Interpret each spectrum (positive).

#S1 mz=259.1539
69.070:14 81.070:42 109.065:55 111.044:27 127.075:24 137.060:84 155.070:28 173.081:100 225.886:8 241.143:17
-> Ion formula C13H23O5+; adduct and structure open. tR 264 s.
Annotated peaks: 69.070 C5H9+ | 81.070 C6H9+ | 109.065 C7H9O+ | 111.044 C6H7O2+ | 127.075 C7H11O2+ | 137.060 C8H9O2+ | 155.070 C8H11O3+ | 173.081 C8H13O4+ (C5H10O lost) | 241.143 C13H21O4+ (H2O lost)

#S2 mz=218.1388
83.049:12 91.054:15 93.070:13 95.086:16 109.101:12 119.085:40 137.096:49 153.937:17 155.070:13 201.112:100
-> Ion formula C10H20NO4+; adduct and structure open. tR 264 s.
Annotated peaks: 83.049 C5H7O+ | 91.054 C7H7+ | 93.070 C7H9+ | 95.086 C7H11+ | 109.101 C8H13+ | 119.085 C9H11+ (CH9NO4 lost) | 137.096 C9H13O+ (CH7NO3 lost) | 155.070 C8H11O3+ (C2H9NO lost) | 201.112 C10H17O4+ (NH3 lost)

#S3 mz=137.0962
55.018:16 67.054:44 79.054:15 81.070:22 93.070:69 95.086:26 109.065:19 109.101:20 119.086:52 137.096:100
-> Ion formula C9H13O+; adduct and structure open. Co-elutes with S2, which gives this ion as a fragment: possibly formed in the source. tR 264 s.
Annotated peaks: 55.018 C3H3O+ (C6H10 lost) | 67.054 C5H7+ (C4H6O lost) | 79.054 C6H7+ (C3H6O lost) | 81.070 C6H9+ (C3H4O lost) | 93.070 C7H9+ (C2H4O lost) | 95.086 C7H11+ (C2H2O lost) | 109.065 C7H9O+ (C2H4 lost) | 109.101 C8H13+ (CO lost) | 119.086 C9H11+ (H2O lost) | 137.096 precursor

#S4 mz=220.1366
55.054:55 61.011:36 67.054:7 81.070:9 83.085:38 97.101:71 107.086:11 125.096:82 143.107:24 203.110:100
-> Ion formula C10H22NO2S+; adduct and structure open. Likely class: Lactones. tR 270 s.
Annotated peaks: 55.054 C4H7+ | 61.011 C2H5S+ | 67.054 C5H7+ | 81.070 C6H9+ | 83.085 C6H11+ | 97.101 C7H13+ | 107.086 C8H11+ | 125.096 C8H13O+ (C2H9NOS lost) | 143.107 C8H15O2+ (C2H7NS lost) | 203.110 C10H19O2S+ (NH3 lost)

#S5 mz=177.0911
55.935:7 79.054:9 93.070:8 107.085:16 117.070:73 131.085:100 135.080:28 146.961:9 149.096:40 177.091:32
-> Ion formula C11H13O2+; adduct and structure open. tR 270 s.
Annotated peaks: 79.054 C6H7+ (C5H6O2 lost) | 93.070 C7H9+ (C4H4O2 lost) | 107.085 C8H11+ (C3H2O2 lost) | 117.070 C9H9+ (C2H4O2 lost) | 131.085 C10H11+ (CH2O2 lost) | 135.080 C9H11O+ (C2H2O lost) | 149.096 C10H13O+ (CO lost) | 177.091 precursor

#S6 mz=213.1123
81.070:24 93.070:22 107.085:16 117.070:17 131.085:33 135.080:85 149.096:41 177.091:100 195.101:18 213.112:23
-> Ion formula C11H17O4+; adduct and structure open. tR 270 s.
Annotated peaks: 81.070 C6H9+ | 93.070 C7H9+ | 107.085 C8H11+ | 117.070 C9H9+ (C2H8O4 lost) | 131.085 C10H11+ (CH6O4 lost) | 135.080 C9H11O+ (C2H6O3 lost) | 149.096 C10H13O+ (CH2O2 + H2O lost) | 177.091 C11H13O2+ (2 H2O lost) | 195.101 C11H15O3+ (H2O lost) | 213.112 precursor

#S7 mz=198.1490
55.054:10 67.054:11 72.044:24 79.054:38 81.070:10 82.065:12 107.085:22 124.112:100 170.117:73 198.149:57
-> Ion formula C11H20NO2+; adduct and structure open. tR 270 s.
Annotated peaks: 55.054 C4H7+ | 67.054 C5H7+ | 72.044 C3H6NO+ | 79.054 C6H7+ | 81.070 C6H9+ | 82.065 C5H8N+ | 107.085 C8H11+ (C3H9NO2 lost) | 124.112 C8H14N+ (C3H6O2 lost) | 170.117 C9H16NO2+ (C2H4 lost) | 198.149 precursor

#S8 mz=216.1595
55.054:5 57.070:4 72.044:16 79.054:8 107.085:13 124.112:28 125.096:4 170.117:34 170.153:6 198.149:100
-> Likely formula C11H21NO3 ([M+H]+, ion C11H22NO3+). tR 270 s.
Annotated peaks: 55.054 C4H7+ | 72.044 C3H6NO+ | 79.054 C6H7+ | 107.085 C8H11+ | 124.112 C8H14N+ (C3H8O3 lost) | 170.117 C9H16NO2+ (C2H6O lost) | 170.153 C10H20NO+ (CH2O2 lost) | 198.149 C11H20NO2+ (H2O lost)
Ranked candidates for C11H21NO3 [M+H]+: 0.08 9-(ethylamino)-9-oxononanoic acid, CCNC(=O)CCCCCCCC(=O)O (in silico) | 0.04 CN(C)C(=O)CCCCCCCC(=O)O (in silico) | 0.88 something else

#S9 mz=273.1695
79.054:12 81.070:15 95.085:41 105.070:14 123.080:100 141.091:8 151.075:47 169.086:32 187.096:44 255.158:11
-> Ion formula C14H25O5+; adduct and structure open. tR 273 s.
Annotated peaks: 79.054 C6H7+ | 81.070 C6H9+ | 95.085 C7H11+ | 105.070 C8H9+ | 123.080 C8H11O+ | 141.091 C8H13O2+ | 169.086 C9H13O3+ | 187.096 C9H15O4+ (C5H10O lost) | 255.158 C14H23O4+ (H2O lost)

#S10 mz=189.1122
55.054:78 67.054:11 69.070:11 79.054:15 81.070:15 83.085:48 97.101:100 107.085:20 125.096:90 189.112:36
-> Likely formula C9H16O4 ([M+H]+, ion C9H17O4+). Likely class: Fatty Acyls. tR 273 s.
Annotated peaks: 55.054 C4H7+ | 67.054 C5H7+ | 69.070 C5H9+ | 79.054 C6H7+ | 81.070 C6H9+ | 83.085 C6H11+ | 97.101 C7H13+ (C2H4O4 lost) | 107.085 C8H11+ (CH6O4 lost) | 125.096 C8H13O+ (CH2O2 + H2O lost) | 189.112 precursor
Ranked candidates for C9H16O4 [M+H]+: 0.25 Azelaic acid, O=C(O)CCCCCCCC(=O)O | 0.03 3-ethylheptanedioic acid, CCC(CCCC(=O)O)CC(=O)O | 0.03 3,4-dimethylheptanedioic acid, CC(CCC(=O)O)C(C)CC(=O)O | 0.69 something else

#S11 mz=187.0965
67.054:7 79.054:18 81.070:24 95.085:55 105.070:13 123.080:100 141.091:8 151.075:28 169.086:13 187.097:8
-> Ion formula C9H15O4+; adduct and structure open. tR 273 s.
Annotated peaks: 67.054 C5H7+ | 79.054 C6H7+ | 81.070 C6H9+ | 95.085 C7H11+ (C2H4O4 lost) | 105.070 C8H9+ (CH6O4 lost) | 123.080 C8H11O+ (CH2O2 + H2O lost) | 141.091 C8H13O2+ (CH2O2 lost) | 151.075 C9H11O2+ (2 H2O lost) | 169.086 C9H13O3+ (H2O lost) | 187.097 precursor

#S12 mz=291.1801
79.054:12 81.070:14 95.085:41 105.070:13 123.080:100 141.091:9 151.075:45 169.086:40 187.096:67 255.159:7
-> Likely formula C14H26O6 ([M+H]+, ion C14H27O6+). tR 274 s.
Annotated peaks: 79.054 C6H7+ | 81.070 C6H9+ | 95.085 C7H11+ | 105.070 C8H9+ | 123.080 C8H11O+ | 141.091 C8H13O2+ | 151.075 C9H11O2+ | 187.096 C9H15O4+ | 255.159 C14H23O4+ (2 H2O lost)

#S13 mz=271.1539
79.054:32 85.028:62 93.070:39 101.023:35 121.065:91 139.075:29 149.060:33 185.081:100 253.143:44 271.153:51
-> Best ion formula, uncertain: C14H23O5+. tR 274 s.
Annotated peaks: 79.054 C6H7+ | 85.028 C4H5O2+ | 93.070 C7H9+ | 101.023 C4H5O3+ | 121.065 C8H9O+ | 139.075 C8H11O2+ | 149.060 C9H9O2+ | 185.081 C9H13O4+ (C5H10O lost) | 253.143 C14H21O4+ (H2O lost) | 271.153 precursor

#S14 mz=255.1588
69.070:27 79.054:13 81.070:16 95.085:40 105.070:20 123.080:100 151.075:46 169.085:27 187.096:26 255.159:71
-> Ion formula C14H23O4+; adduct and structure open. tR 275 s.
Annotated peaks: 69.070 C5H9+ | 79.054 C6H7+ | 81.070 C6H9+ | 95.085 C7H11+ | 105.070 C8H9+ | 123.080 C8H11O+ | 151.075 C9H11O2+ | 169.085 C9H13O3+ (C5H10O lost) | 187.096 C9H15O4+ (C5H8 lost) | 255.159 precursor

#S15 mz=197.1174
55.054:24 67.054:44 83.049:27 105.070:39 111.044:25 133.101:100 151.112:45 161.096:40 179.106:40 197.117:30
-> Ion formula C11H17O3+; adduct and structure open. tR 277 s.
Annotated peaks: 55.054 C4H7+ | 67.054 C5H7+ | 83.049 C5H7O+ | 105.070 C8H9+ (C3H8O3 lost) | 111.044 C6H7O2+ (C5H10O lost) | 133.101 C10H13+ (CH2O2 + H2O lost) | 151.112 C10H15O+ (CH2O2 lost) | 161.096 C11H13O+ (2 H2O lost) | 179.106 C11H15O2+ (H2O lost) | 197.117 precursor

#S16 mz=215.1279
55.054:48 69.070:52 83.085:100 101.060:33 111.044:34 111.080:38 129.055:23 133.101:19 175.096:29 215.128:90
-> Ion formula C11H19O4+; adduct and structure open. tR 278 s.
Annotated peaks: 55.054 C4H7+ | 69.070 C5H9+ | 83.085 C6H11+ | 101.060 C5H9O2+ | 111.044 C6H7O2+ | 111.080 C7H11O+ | 129.055 C6H9O3+ (C5H10O lost) | 133.101 C10H13+ (CH6O4 lost) | 175.096 C8H15O4+ (C3H4 lost) | 215.128 precursor

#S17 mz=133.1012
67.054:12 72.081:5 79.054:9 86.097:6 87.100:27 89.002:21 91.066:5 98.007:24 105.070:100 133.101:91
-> Ion formula C10H13+; adduct and structure open. tR 278 s.
Annotated peaks: 67.054 C5H7+ (C5H6 lost) | 79.054 C6H7+ (C4H6 lost) | 105.070 C8H9+ (C2H4 lost) | 133.101 precursor

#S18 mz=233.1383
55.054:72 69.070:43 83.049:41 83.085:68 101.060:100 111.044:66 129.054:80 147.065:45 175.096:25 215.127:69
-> Likely formula C11H20O5 ([M+H]+, ion C11H21O5+). Likely class: Hydroxy acids and derivatives. tR 279 s.
Annotated peaks: 55.054 C4H7+ | 69.070 C5H9+ | 83.049 C5H7O+ | 83.085 C6H11+ | 101.060 C5H9O2+ | 111.044 C6H7O2+ | 129.054 C6H9O3+ | 147.065 C6H11O4+ (C5H10O lost) | 175.096 C8H15O4+ (C3H6O lost) | 215.127 C11H19O4+ (H2O lost)
Ranked candidates for C11H20O5 [M+H]+: 0.50 neopentyl glycol adipate, CC(C)(CO)COC(=O)CCCCC(=O)O | 0.04 6-(3-hydroxypentoxy)-6-oxohexanoic acid, CCC(O)CCOC(=O)CCCCC(=O)O | 0.46 something else

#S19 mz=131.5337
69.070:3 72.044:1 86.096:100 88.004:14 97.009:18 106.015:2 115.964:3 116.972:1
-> Unknown. tR 282 s.

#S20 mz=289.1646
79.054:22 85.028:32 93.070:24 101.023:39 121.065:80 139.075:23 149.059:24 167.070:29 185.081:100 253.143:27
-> Likely formula C14H24O6 ([M+H]+, ion C14H25O6+). tR 282 s.
Annotated peaks: 79.054 C6H7+ | 85.028 C4H5O2+ | 93.070 C7H9+ | 101.023 C4H5O3+ | 121.065 C8H9O+ | 139.075 C8H11O2+ | 149.059 C9H9O2+ | 185.081 C9H13O4+ | 253.143 C14H21O4+ (2 H2O lost)

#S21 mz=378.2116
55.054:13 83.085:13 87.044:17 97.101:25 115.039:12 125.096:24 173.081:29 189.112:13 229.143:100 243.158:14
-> Likely formula C17H28O8 ([M+NH4]+, ion C17H32NO8+). tR 332 s.
Annotated peaks: 55.054 C4H7+ | 83.085 C6H11+ | 87.044 C4H7O2+ | 97.101 C7H13+ | 115.039 C5H7O3+ | 125.096 C8H13O+ | 173.081 C8H13O4+ | 189.112 C9H17O4+ | 229.143 C12H21O4+ | 243.158 C13H23O4+
Ranked candidates for C17H28O8 [M+NH4]+: 0.11 O=C(O)CCCCCCCC(=O)OCCCOC(=O)CCCC(=O)O (in silico) | 0.89 something else

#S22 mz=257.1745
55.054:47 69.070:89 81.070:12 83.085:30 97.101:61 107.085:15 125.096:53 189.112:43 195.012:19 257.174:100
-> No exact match. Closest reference: Azelaic acid, O=C(O)CCCCCCCC(=O)O ([M+H]+ 189.1121), shifted by +68.0626 (+C5H8). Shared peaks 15, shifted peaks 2. Likely C14H24O4, observed as [M+H]+. The link is tentative. tR 336 s.
Annotated peaks: 55.054 C4H7+ | 69.070 C5H9+ | 81.070 C6H9+ | 83.085 C6H11+ | 97.101 C7H13+ | 107.085 C8H11+ | 125.096 C8H13O+ | 189.112 C9H17O4+ (C5H8 lost) | 257.174 precursor

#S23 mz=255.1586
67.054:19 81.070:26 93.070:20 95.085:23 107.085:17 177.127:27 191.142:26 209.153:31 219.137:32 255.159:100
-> Ion formula C14H23O4+; adduct and structure open. tR 340 s.
Annotated peaks: 67.054 C5H7+ | 81.070 C6H9+ | 93.070 C7H9+ | 95.085 C7H11+ | 107.085 C8H11+ | 177.127 C12H17O+ (C2H6O3 lost) | 191.142 C13H19O+ (CH2O2 + H2O lost) | 209.153 C13H21O2+ (CH2O2 lost) | 219.137 C14H19O2+ (2 H2O lost) | 255.159 precursor

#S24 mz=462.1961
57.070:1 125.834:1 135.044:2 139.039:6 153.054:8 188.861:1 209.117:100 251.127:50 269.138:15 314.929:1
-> Likely formula C20H28O11 ([M+NH4]+, ion C20H32NO11+). tR 341 s.
Annotated peaks: 139.039 C7H7O3+ | 153.054 C8H9O3+ | 209.117 C12H17O3+ | 251.127 C14H19O4+ | 269.138 C14H21O5+

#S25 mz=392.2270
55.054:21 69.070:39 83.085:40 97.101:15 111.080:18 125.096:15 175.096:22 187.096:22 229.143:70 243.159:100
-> Likely formula C18H30O8 ([M+NH4]+, ion C18H34NO8+). tR 342 s.
Annotated peaks: 55.054 C4H7+ | 69.070 C5H9+ | 83.085 C6H11+ | 97.101 C7H13+ | 111.080 C7H11O+ | 125.096 C8H13O+ | 175.096 C8H15O4+ | 187.096 C9H15O4+ | 229.143 C12H21O4+ | 243.159 C13H23O4+
Ranked candidates for C18H30O8 [M+NH4]+: 0.16 6-[6-(5-carboxypentanoyloxy)hexoxy]-6-oxohexanoic acid, O=C(O)CCCCC(=O)OCCCCCCOC(=O)CCCCC(=O)O | 0.11 O=C(O)CCCCCCCC(=O)OCCCOC(=O)CCCCC(=O)O (in silico) | 0.73 something else

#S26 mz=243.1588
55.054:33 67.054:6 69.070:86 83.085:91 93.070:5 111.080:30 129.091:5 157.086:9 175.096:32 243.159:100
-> Ion formula C13H23O4+; adduct and structure open. tR 342 s.
Annotated peaks: 55.054 C4H7+ | 67.054 C5H7+ | 69.070 C5H9+ | 83.085 C6H11+ | 93.070 C7H9+ | 111.080 C7H11O+ | 129.091 C7H13O2+ | 157.086 C8H13O3+ (C5H10O lost) | 175.096 C8H15O4+ (C5H8 lost) | 243.159 precursor

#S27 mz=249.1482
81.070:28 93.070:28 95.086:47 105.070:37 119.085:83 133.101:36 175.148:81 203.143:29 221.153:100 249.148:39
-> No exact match. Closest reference: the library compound, CC(C(=O)O)=C1CCC2(C)CCC(O)C(C)C2C1=O ([M+H]+ 267.1591), shifted by -18.0106 (-H2O). (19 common, 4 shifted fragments) Ion formula C15H21O3+. The link is tentative. tR 343 s.
Annotated peaks: 81.070 C6H9+ | 93.070 C7H9+ | 95.086 C7H11+ | 105.070 C8H9+ | 119.085 C9H11+ | 133.101 C10H13+ | 175.148 C13H19+ (C2H2O3 lost) | 203.143 C14H19O+ (CH2O2 lost) | 221.153 C14H21O2+ (CO lost) | 249.148 precursor

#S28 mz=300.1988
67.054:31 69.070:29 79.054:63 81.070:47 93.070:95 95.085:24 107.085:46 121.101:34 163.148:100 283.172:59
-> Ion formula C16H30NO2S+; adduct and structure open. tR 348 s.
Annotated peaks: 67.054 C5H7+ | 69.070 C5H9+ | 79.054 C6H7+ | 81.070 C6H9+ | 93.070 C7H9+ | 95.085 C7H11+ | 107.085 C8H11+ | 121.101 C9H13+ | 163.148 C12H19+ | 283.172 C16H27O2S+ (NH3 lost)

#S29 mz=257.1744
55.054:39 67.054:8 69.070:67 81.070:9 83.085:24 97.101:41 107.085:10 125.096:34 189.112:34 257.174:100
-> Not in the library, but it fragments like Azelaic acid (O=C(O)CCCCCCCC(=O)O) offset by +68.0626 = +C5H8. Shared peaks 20, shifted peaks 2. Formula C14H24O4, [M+H]+. The formula is firmer than the structure. tR 356 s.
Annotated peaks: 55.054 C4H7+ | 67.054 C5H7+ | 69.070 C5H9+ | 81.070 C6H9+ | 83.085 C6H11+ | 97.101 C7H13+ | 107.085 C8H11+ | 125.096 C8H13O+ | 189.112 C9H17O4+ (C5H8 lost) | 257.174 precursor

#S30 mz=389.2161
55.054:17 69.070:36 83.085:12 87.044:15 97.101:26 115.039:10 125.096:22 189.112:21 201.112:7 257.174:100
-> Likely formula C19H32O8 ([M+H]+, ion C19H33O8+). tR 356 s.
Annotated peaks: 55.054 C4H7+ | 69.070 C5H9+ | 83.085 C6H11+ | 87.044 C4H7O2+ | 97.101 C7H13+ | 115.039 C5H7O3+ | 125.096 C8H13O+ | 189.112 C9H17O4+ | 201.112 C10H17O4+ | 257.174 C14H25O4+
Ranked candidates for C19H32O8 [M+H]+: 0.21 CC(C)(COC(=O)CCCCCCCC(=O)O)COC(=O)CCCC(=O)O (in silico) | 0.79 something else

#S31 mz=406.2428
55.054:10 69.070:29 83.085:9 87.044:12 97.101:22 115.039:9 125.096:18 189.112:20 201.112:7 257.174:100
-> Likely formula C19H32O8 ([M+NH4]+, ion C19H36NO8+). Likely class: Fatty Acyls. tR 356 s.
Annotated peaks: 55.054 C4H7+ | 69.070 C5H9+ | 83.085 C6H11+ | 87.044 C4H7O2+ | 97.101 C7H13+ | 115.039 C5H7O3+ | 125.096 C8H13O+ | 189.112 C9H17O4+ | 201.112 C10H17O4+ | 257.174 C14H25O4+
Ranked candidates for C19H32O8 [M+NH4]+: 0.18 CC(C)(COC(=O)CCCCCCCC(=O)O)COC(=O)CCCC(=O)O (in silico) | 0.82 something else

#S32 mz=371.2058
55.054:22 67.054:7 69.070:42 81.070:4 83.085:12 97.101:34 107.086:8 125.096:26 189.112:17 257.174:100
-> Ion formula C19H31O7+; adduct and structure open. Another ion of the same compound would help confirm this. tR 357 s.
Annotated peaks: 55.054 C4H7+ | 67.054 C5H7+ | 69.070 C5H9+ | 81.070 C6H9+ | 83.085 C6H11+ | 97.101 C7H13+ | 107.086 C8H11+ | 125.096 C8H13O+ | 189.112 C9H17O4+ | 257.174 C14H25O4+

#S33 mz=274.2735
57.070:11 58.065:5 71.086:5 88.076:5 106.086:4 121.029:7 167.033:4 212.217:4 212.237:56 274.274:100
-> Likely formula C16H35NO2 ([M+H]+, ion C16H36NO2+). tR 362 s.
Annotated peaks: 57.070 C4H9+ | 58.065 C3H8N+ | 71.086 C5H11+ | 88.076 C4H10NO+ | 106.086 C4H12NO2+ | 212.237 C14H30N+ (C2H6O2 lost) | 274.274 precursor
Ranked candidates for C16H35NO2 [M+H]+: 0.08 2-[2-(dodecylamino)ethoxy]ethanol, CCCCCCCCCCCCNCCOCCO | 0.05 Lauryldiethanolamine, CCCCCCCCCCCCN(CCO)CCO | 0.87 something else

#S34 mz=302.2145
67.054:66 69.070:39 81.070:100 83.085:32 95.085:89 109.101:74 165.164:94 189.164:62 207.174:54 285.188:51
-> Best ion formula, uncertain: C16H32NO2S+. tR 363 s.
Annotated peaks: 67.054 C5H7+ | 69.070 C5H9+ | 81.070 C6H9+ | 83.085 C6H11+ | 95.085 C7H11+ | 109.101 C8H13+ | 165.164 C12H21+ | 189.164 C14H21+ | 207.174 C14H23O+ (C2H9NOS lost) | 285.188 C16H29O2S+ (NH3 lost)

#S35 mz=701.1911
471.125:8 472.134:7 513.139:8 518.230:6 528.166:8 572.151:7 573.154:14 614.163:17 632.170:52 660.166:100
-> Precursor ion composition C31H36ClF2N2O12+; no structure assigned. tR 363 s.
Annotated peaks: 660.166 C29H33ClF2NO12+ (C2H3N lost)

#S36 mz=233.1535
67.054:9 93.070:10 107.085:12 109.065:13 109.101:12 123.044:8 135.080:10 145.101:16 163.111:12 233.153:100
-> Ion formula C15H21O2+; adduct and structure open. Likely class: Prenol lipids. tR 364 s.
Annotated peaks: 67.054 C5H7+ | 93.070 C7H9+ | 107.085 C8H11+ | 109.065 C7H9O+ | 109.101 C8H13+ | 123.044 C7H7O2+ | 135.080 C9H11O+ (C6H10O lost) | 145.101 C11H13+ (C4H8O2 lost) | 163.111 C11H15O+ (C4H6O lost) | 233.153 precursor

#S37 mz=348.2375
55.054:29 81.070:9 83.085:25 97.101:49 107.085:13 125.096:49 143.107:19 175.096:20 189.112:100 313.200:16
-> Likely formula C17H30O6 ([M+NH4]+, ion C17H34NO6+). Likely class: Fatty Acyls. tR 365 s.
Annotated peaks: 55.054 C4H7+ | 81.070 C6H9+ | 83.085 C6H11+ | 97.101 C7H13+ | 107.085 C8H11+ | 125.096 C8H13O+ | 143.107 C8H15O2+ | 175.096 C8H15O4+ | 189.112 C9H17O4+ | 313.200 C17H29O5+ (H2O + NH3 lost)
Ranked candidates for C17H30O6 [M+NH4]+: 0.11 O=C(O)CCCCCCCOC(=O)CCCCCCCC(=O)O (in silico) | 0.05 CCC(CCCC(=O)O)COC(=O)CCCCCCCC(=O)O (in silico) | 0.03 CC(C)(CCCCOC(=O)CCCCC(C)(C)C(=O)O)C(=O)O | 0.81 something else

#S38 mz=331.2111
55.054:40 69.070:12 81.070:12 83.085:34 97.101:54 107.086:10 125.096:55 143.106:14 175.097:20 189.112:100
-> Likely formula C17H30O6 ([M+H]+, ion C17H31O6+). tR 365 s.
Annotated peaks: 55.054 C4H7+ | 69.070 C5H9+ | 81.070 C6H9+ | 83.085 C6H11+ | 97.101 C7H13+ | 107.086 C8H11+ | 125.096 C8H13O+ | 143.106 C8H15O2+ | 175.097 C8H15O4+ | 189.112 C9H17O4+
Ranked candidates for C17H30O6 [M+H]+: 0.10 O=C(O)CCCCCCCOC(=O)CCCCCCCC(=O)O (in silico) | 0.90 something else

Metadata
Organism: Mus musculus
Mass spectrometer: Q Exactive
Material: blood serum
Extract: 70% methanol
Study: BAAT knockout mouse metabolome
